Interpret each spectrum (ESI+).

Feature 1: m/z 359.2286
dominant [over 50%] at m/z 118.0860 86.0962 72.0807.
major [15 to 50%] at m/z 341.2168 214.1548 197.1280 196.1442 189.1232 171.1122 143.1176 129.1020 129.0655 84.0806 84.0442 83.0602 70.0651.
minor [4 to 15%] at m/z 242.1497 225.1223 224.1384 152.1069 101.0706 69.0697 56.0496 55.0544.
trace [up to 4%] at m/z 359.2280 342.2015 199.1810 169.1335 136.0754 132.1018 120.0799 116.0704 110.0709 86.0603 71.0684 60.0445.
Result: C16H31N4O5+; most likely C16H30N4O5 as [M+H]+. No structure assigned. Observed at 3.6 min.
Structure candidates for C16H30N4O5 [M+H]+, most likely first: Gln-Leu-Val, CC(C)CC(NC(=O)C(N)CCC(N)=O)C(=O)NC(C(=O)O)C(C)C, p=12% | Gln-Ile-Val, CCC(C)C(NC(=O)C(N)CCC(N)=O)C(=O)NC(C(=O)O)C(C)C, p=8% | not listed, p=80%
Assigned peaks: 359.2280 C16H31N4O5+ (precursor) | 341.2168 C16H29N4O4+ (H2O lost) | 242.1497 C11H20N3O3+ | 225.1223 C11H17N2O3+ | 224.1384 C11H18N3O2+ | 214.1548 C10H20N3O2+ | 197.1280 C10H17N2O2+ | 196.1442 C10H18N3O+ | 189.1232 C8H17N2O3+ | 171.1122 C8H15N2O2+ | 152.1069 C9H14NO+ | 143.1176 C7H15N2O+ | 129.1020 C6H13N2O+ | 129.0655 C5H9N2O2+ | 118.0860 C5H12NO2+ | 101.0706 C4H9N2O+ | 86.0962 C5H12N+ | 84.0806 C5H10N+ | 84.0442 C4H6NO+ | 83.0602 C4H7N2+ | 72.0807 C4H10N+ | 70.0651 C4H8N+ | 69.0697 C5H9+ | 56.0496 C3H6N+ | 55.0544 C4H7+

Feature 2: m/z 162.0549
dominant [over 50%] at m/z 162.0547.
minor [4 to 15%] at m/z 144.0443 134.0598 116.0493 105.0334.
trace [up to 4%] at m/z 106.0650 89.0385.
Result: C9H8NO2+; most likely C9H7NO2 as [M+H]+. No structure assigned. Observed at 3.6 min.
Assigned peaks: 162.0547 C9H8NO2+ (precursor) | 144.0443 C9H6NO+ (H2O lost) | 134.0598 C8H8NO+ (CO lost) | 116.0493 C8H6N+ (CH2O2 lost) | 106.0650 C7H8N+ (C2O2 lost) | 105.0334 C7H5O+ (C2H3NO lost) | 89.0385 C7H5+ (C2H3NO2 lost)

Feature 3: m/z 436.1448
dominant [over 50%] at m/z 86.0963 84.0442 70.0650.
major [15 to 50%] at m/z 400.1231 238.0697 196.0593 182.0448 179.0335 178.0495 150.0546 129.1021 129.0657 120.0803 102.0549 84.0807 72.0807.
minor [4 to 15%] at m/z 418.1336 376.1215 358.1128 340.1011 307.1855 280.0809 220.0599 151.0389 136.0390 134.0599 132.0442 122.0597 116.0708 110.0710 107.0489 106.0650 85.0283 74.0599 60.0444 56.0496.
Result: C17H26NO12+; most likely C17H25NO12 as [M+H]+. No structure assigned. Observed at 3.6 min.
Structure candidates for C17H25NO12 [M+H]+, most likely first: CC(=O)NC1C(O)CC(O)(C(=O)O)OC1C(OC(C)=O)C(COC(C)=O)OC(C)=O, p=44% | CC(=O)NC1C(OC(C)=O)CC(O)(C(=O)O)OC1C(OC(C)=O)C(O)COC(C)=O, p=12% | CC(=O)NC1C(OC(C)=O)CC(O)(C(=O)O)OC1C(O)C(COC(C)=O)OC(C)=O, p=10% | not listed, p=34%
Assigned peaks: 418.1336 C17H24NO11+ (H2O lost) | 400.1231 C17H22NO10+ (2 H2O lost) | 358.1128 C15H20NO9+ (C2H6O3 lost) | 340.1011 C15H18NO8+ (C2H8O4 lost) | 238.0697 C11H12NO5+ | 220.0599 C11H10NO4+ | 196.0593 C9H10NO4+ | 182.0448 C8H8NO4+ | 179.0335 C9H7O4+ | 178.0495 C9H8NO3+ | 151.0389 C8H7O3+ | 150.0546 C8H8NO2+ | 136.0390 C7H6NO2+ | 134.0599 C8H8NO+ | 132.0442 C8H6NO+ | 122.0597 C7H8NO+ | 120.0803 C8H10N+ | 116.0708 C5H10NO2+ | 107.0489 C7H7O+ | 106.0650 C7H8N+ | 102.0549 C4H8NO2+ | 86.0963 C5H12N+ | 85.0283 C4H5O2+ | 84.0807 C5H10N+ | 84.0442 C4H6NO+ | 74.0599 C3H8NO+ | 72.0807 C4H10N+ | 70.0650 C4H8N+ | 60.0444 C2H6NO+ | 56.0496 C3H6N+

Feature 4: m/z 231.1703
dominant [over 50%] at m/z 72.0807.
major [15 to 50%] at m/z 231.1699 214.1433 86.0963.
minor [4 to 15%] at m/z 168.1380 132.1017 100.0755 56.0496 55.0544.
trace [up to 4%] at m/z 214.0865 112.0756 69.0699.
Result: C11H23N2O3+; most likely C11H22N2O3 as [M+H]+. No structure assigned. Likely class: Carboxylic acids and derivatives. Observed at 3.6 min.
Structure candidates for C11H22N2O3 [M+H]+, most likely first: Valylleucine, CC(C)CC(NC(=O)C(N)C(C)C)C(=O)O, p=15% | ValylIsoleucine, CCC(C)C(NC(=O)C(N)C(C)C)C(=O)O, p=9% | not listed, p=76%
Assigned peaks: 231.1699 C11H23N2O3+ (precursor) | 214.1433 C11H20NO3+ (NH3 lost) | 168.1380 C10H18NO+ (CH5NO2 lost) | 132.1017 C6H14NO2+ (C5H9NO lost) | 100.0755 C5H10NO+ | 86.0963 C5H12N+ | 72.0807 C4H10N+ | 56.0496 C3H6N+ | 55.0544 C4H7+

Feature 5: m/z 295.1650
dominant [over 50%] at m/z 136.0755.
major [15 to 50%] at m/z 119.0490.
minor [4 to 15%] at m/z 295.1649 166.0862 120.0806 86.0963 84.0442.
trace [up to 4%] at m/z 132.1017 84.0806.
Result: H-Tyr-Leu-OH, C15H22N2O4, [M+H]+, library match (level 2). SMILES CC(C)CC(NC(=O)C(N)Cc1ccc(O)cc1)C(=O)O Isomers are not excluded. Compound class: Organic acids and derivatives > Carboxylic acids and derivatives. Observed at 3.6 min.
Assigned peaks: 295.1649 C15H23N2O4+ (precursor) | 166.0862 C9H12NO2+ | 136.0755 C8H10NO+ | 132.1017 C6H14NO2+ | 120.0806 C8H10N+ | 119.0490 C8H7O+ | 86.0963 C5H12N+ | 84.0806 C5H10N+ | 84.0442 C4H6NO+

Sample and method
Organism: Mus musculus
Mass spectrometer: Q Exactive
Preparation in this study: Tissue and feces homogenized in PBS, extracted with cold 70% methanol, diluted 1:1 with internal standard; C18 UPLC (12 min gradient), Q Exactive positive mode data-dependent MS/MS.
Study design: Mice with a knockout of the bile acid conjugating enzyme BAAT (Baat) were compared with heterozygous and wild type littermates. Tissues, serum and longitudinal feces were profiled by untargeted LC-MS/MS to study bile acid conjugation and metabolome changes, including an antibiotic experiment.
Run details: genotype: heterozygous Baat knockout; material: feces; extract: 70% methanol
Title: BAAT knockout mouse metabolome
